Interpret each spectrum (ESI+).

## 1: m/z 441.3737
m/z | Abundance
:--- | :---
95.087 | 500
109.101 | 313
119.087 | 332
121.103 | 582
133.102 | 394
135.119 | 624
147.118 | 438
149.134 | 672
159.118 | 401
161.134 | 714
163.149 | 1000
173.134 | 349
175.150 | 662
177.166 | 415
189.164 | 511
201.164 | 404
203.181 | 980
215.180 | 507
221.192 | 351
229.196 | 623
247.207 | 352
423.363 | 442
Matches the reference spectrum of Soyaspongenol C. Formula C30H48O2, ion [M+H]+, structure CC1(C)C=CC2(C)CCC3(C)C(=CCC4C5(C)CCC(O)C(C)(CO)C5CCC43C)C2C1. It comes off at 7.6 min.
Fragment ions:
- 95.087: C7H11+
- 109.101: C8H13+
- 119.087: C9H11+
- 121.103: C9H13+
- 133.102: C10H13+
- 135.119: C10H15+
- 147.118: C11H15+
- 149.134: C11H17+
- 159.118: C12H15+
- 161.134: C12H17+
- 163.149: C12H19+
- 173.134: C13H17+
- 175.150: C13H19+
- 177.166: C13H21+
- 189.164: C14H21+
- 201.164: C15H21+
- 203.181: C15H23+
- 215.180: C16H23+
- 221.192: C15H25O+
- 229.196: C17H25+
- 247.207: C17H27O+
- 423.363: C30H47O+ loss of H2O

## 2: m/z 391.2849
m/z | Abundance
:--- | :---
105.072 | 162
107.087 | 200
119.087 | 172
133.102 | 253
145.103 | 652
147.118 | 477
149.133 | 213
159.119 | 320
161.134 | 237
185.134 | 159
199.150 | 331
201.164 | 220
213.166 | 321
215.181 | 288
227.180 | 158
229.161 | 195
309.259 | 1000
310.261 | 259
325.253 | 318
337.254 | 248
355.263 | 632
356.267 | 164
[M+H]+ of C24H38O4. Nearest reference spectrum 12-Ketolithocholic acid, CC(CCC(=O)O)C1CCC2C3CCC4CC(O)CCC4(C)C3CC(=O)C12C; the fit is partial, so an isomer is as likely. It comes off at 6.1 min.
Fragment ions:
- 107.087: C8H11+
- 119.087: C9H11+
- 133.102: C10H13+
- 145.103: C11H13+
- 147.118: C11H15+
- 149.133: C11H17+
- 159.119: C12H15+
- 161.134: C12H17+
- 185.134: C14H17+
- 199.150: C15H19+
- 201.164: C15H21+
- 213.166: C16H21+
- 215.181: C16H23+
- 227.180: C17H23+
- 229.161: C16H21O+
- 309.259: C23H33+ loss of CH6O4
- 337.254: C24H33O+ loss of 3 H2O
- 355.263: C24H35O2+ loss of 2 H2O

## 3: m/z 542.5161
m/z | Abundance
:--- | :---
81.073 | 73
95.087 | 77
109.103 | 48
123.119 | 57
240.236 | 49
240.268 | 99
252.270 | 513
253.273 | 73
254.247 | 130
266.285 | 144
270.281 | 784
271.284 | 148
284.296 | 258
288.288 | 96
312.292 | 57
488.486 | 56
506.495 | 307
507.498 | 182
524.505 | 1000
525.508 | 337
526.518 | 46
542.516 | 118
Ion C33H68NO4+, likely [M+H]+ of C33H67NO4; structure open. Likely class: Sphingolipids. It comes off at 9.9 min.
Fragment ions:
- 95.087: C7H11+
- 109.103: C8H13+
- 123.119: C9H15+
- 252.270: C17H34N+
- 266.285: C18H36N+
- 270.281: C17H36NO+
- 284.296: C18H38NO+
- 312.292: C19H38NO2+
- 488.486: C33H62NO+ loss of 3 H2O
- 506.495: C33H64NO2+ loss of 2 H2O
- 524.505: C33H66NO3+ loss of H2O
- 542.516: precursor

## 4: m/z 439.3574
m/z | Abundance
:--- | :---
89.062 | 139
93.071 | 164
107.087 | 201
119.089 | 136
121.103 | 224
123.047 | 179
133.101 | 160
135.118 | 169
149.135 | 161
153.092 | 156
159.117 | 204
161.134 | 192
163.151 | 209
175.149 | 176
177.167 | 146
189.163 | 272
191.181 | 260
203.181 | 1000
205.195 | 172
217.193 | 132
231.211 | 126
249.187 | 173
Composition C30H47O2+; not identified further. It comes off at 8.0 min.
Fragment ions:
- 93.071: C7H9+
- 107.087: C8H11+
- 121.103: C9H13+
- 133.101: C10H13+
- 135.118: C10H15+
- 153.092: C9H13O2+
- 159.117: C12H15+
- 161.134: C12H17+
- 175.149: C13H19+
- 177.167: C13H21+
- 191.181: C14H23+
- 203.181: C15H23+
- 231.211: C17H27+
- 249.187: C16H25O2+

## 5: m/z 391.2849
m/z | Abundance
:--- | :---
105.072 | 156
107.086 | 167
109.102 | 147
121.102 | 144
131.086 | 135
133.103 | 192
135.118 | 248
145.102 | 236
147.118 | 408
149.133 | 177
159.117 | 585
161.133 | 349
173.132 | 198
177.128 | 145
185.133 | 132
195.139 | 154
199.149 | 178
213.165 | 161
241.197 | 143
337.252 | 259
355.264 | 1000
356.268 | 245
Ion C24H39O4+, likely [M+H]+ of C24H38O4; structure open. It comes off at 5.3 min.
Chance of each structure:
- 16% CC(CCC(=O)O)C1CCC2C3CC(=O)C4CC(O)CCC4(C)C3CCC12C as [M+H]+
- 6% 3beta,7beta-Dihydroxychol-5-en-24-oic Acid, CC(CCC(=O)O)C1CCC2C3C(O)C=C4CC(O)CCC4(C)C3CCC12C as [M+H]+
- 4% Muricholic acid, CC(CCC(=O)O)C1CCC2C3C(O)C(O)C4CC(O)CCC4(C)C3CCC12C as [M+H-H2O]+
- 4% 12alpha-hydroxy-3-oxo-5beta-cholan-24-oate, CC(CCC(=O)O)C1CCC2C3CCC4CC(=O)CCC4(C)C3CC(O)C12C as [M+H]+
- 70% other
Fragment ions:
- 105.072: C8H9+
- 107.086: C8H11+
- 109.102: C8H13+
- 121.102: C9H13+
- 131.086: C10H11+
- 133.103: C10H13+
- 135.118: C10H15+
- 145.102: C11H13+
- 147.118: C11H15+
- 149.133: C11H17+
- 159.117: C12H15+
- 161.133: C12H17+
- 177.128: C12H17O+
- 185.133: C14H17+
- 195.139: C12H19O2+
- 199.149: C15H19+
- 213.165: C16H21+
- 241.197: C18H25+
- 355.264: C24H35O2+ loss of 2 H2O

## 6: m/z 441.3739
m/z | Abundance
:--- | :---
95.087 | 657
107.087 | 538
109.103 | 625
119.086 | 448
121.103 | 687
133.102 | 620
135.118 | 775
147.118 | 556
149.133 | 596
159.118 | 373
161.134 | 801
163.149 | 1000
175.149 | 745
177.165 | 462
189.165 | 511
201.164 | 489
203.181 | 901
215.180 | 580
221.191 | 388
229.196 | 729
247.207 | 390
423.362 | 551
Neutral formula C30H48O2 ([M+H]+); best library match Soyaspongenol C, SMILES C12(C)CCC3(C)C=CC(C)(C)CC3C1=CCC1C3(C)CCC(O)C(C)(CO)C3CCC12C. Stereochemistry is not determined. It comes off at 7.6 min.
Fragment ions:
- 95.087: C7H11+
- 107.087: C8H11+
- 109.103: C8H13+
- 119.086: C9H11+
- 121.103: C9H13+
- 133.102: C10H13+
- 135.118: C10H15+
- 147.118: C11H15+
- 149.133: C11H17+
- 159.118: C12H15+
- 161.134: C12H17+
- 163.149: C12H19+
- 175.149: C13H19+
- 177.165: C13H21+
- 189.165: C14H21+
- 201.164: C15H21+
- 203.181: C15H23+
- 215.180: C16H23+
- 221.191: C15H25O+
- 229.196: C17H25+
- 247.207: C17H27O+

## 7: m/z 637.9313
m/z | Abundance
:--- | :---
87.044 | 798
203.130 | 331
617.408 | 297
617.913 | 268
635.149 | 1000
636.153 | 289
No confident match or formula. It comes off at 9.2 min.

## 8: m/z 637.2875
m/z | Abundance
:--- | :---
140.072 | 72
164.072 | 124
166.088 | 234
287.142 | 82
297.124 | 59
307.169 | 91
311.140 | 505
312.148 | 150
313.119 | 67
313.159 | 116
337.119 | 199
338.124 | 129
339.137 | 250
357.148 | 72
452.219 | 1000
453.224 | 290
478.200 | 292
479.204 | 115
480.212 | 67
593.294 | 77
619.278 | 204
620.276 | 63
Ion C33H41N4O9+, likely [M+H]+ of C33H40N4O9; structure open. It comes off at 4.0 min.
Chance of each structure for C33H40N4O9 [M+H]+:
- 6% CC1=C(CCC(=O)O)C(=Cc2[nH]c(CC3NC(=O)C(C(O)CO)=C3C)c(C)c2CCC(=O)O)N=C1C=C1NC(=O)C(C)=C1CCO (in silico)
- 4% Cc1c(C=O)[nH]c(Cc2[nH]c3c(c2C)C(=O)C(C(=O)O)C3c2[nH]c(CC3NC(=O)C(CO)C3C)c(C)c2CCC(=O)O)c1CCO (in silico)
- 90% other
Fragment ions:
- 140.072: C7H10NO2+
- 164.072: C9H10NO2+
- 166.088: C9H12NO2+
- 287.142: C16H19N2O3+
- 307.169: C16H23N2O4+
- 311.140: C18H19N2O3+
- 312.148: C15H22NO6+
- 313.159: C18H21N2O3+
- 339.137: C19H19N2O4+
- 357.148: C19H21N2O5+
- 478.200: C26H28N3O6+
- 619.278: C33H39N4O8+ loss of H2O

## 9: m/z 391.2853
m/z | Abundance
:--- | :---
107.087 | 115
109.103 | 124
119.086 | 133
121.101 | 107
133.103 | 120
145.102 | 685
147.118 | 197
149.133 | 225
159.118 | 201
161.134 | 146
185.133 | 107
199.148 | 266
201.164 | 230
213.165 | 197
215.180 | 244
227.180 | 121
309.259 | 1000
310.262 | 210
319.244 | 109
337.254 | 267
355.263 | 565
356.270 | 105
Neutral formula C24H38O4 ([M+H]+); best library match 12-Ketolithocholic acid, SMILES CC(CCC(=O)O)C1CCC2C3CCC4CC(O)CCC4(C)C3CC(=O)C12C. Regioisomers cannot be ruled out by MS2. It comes off at 6.1 min.
Fragment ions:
- 107.087: C8H11+
- 109.103: C8H13+
- 119.086: C9H11+
- 121.101: C9H13+
- 133.103: C10H13+
- 145.102: C11H13+
- 147.118: C11H15+
- 149.133: C11H17+
- 159.118: C12H15+
- 161.134: C12H17+
- 185.133: C14H17+
- 199.148: C15H19+
- 201.164: C15H21+
- 213.165: C16H21+
- 215.180: C16H23+
- 227.180: C17H23+
- 309.259: C23H33+ loss of CH6O4
- 319.244: C24H31+ loss of H8O4
- 337.254: C24H33O+ loss of 3 H2O

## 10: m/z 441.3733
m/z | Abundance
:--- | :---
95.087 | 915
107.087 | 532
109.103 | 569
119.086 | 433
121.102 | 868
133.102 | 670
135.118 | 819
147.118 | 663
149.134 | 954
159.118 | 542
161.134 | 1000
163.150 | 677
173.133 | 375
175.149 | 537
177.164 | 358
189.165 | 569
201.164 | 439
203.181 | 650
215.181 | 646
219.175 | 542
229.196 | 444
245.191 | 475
[M+H]+ of Soyaspongenol C (C30H48O2); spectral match. CC1(C)C=CC2(C)CCC3(C)C(=CCC4C5(C)CCC(O)C(C)(CO)C5CCC43C)C2C1. It comes off at 7.8 min.
Fragment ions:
- 95.087: C7H11+
- 107.087: C8H11+
- 109.103: C8H13+
- 119.086: C9H11+
- 121.102: C9H13+
- 133.102: C10H13+
- 135.118: C10H15+
- 147.118: C11H15+
- 149.134: C11H17+
- 159.118: C12H15+
- 161.134: C12H17+
- 163.150: C12H19+
- 173.133: C13H17+
- 175.149: C13H19+
- 177.164: C13H21+
- 189.165: C14H21+
- 203.181: C15H23+
- 215.181: C16H23+
- 219.175: C15H23O+
- 229.196: C17H25+

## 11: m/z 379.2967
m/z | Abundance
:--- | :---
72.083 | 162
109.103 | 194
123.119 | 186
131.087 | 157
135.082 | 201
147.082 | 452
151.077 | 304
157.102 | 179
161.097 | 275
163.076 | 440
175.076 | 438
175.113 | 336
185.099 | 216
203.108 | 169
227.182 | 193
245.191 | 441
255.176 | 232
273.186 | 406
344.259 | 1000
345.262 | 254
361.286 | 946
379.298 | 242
Ion C22H39N2O3+, likely [M+H]+ of C22H38N2O3; structure open. It comes off at 5.3 min.
Fragment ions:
- 109.103: C8H13+
- 123.119: C9H15+
- 131.087: C10H11+
- 135.082: C9H11O+
- 147.082: C10H11O+
- 151.077: C9H11O2+
- 157.102: C12H13+
- 161.097: C11H13O+
- 163.076: C10H11O2+
- 175.076: C11H11O2+
- 175.113: C12H15O+
- 185.099: C13H13O+
- 203.108: C13H15O2+
- 245.191: C17H25O+
- 344.259: C22H34NO2+ loss of H2O + NH3
- 361.286: C22H37N2O2+ loss of H2O
- 379.298: precursor

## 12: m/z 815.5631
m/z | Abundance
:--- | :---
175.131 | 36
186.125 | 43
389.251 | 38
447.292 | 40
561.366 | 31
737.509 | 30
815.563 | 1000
No confident match or formula. It comes off at 9.8 min.

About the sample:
Species: Mus musculus
Instrument: maXis
Preparation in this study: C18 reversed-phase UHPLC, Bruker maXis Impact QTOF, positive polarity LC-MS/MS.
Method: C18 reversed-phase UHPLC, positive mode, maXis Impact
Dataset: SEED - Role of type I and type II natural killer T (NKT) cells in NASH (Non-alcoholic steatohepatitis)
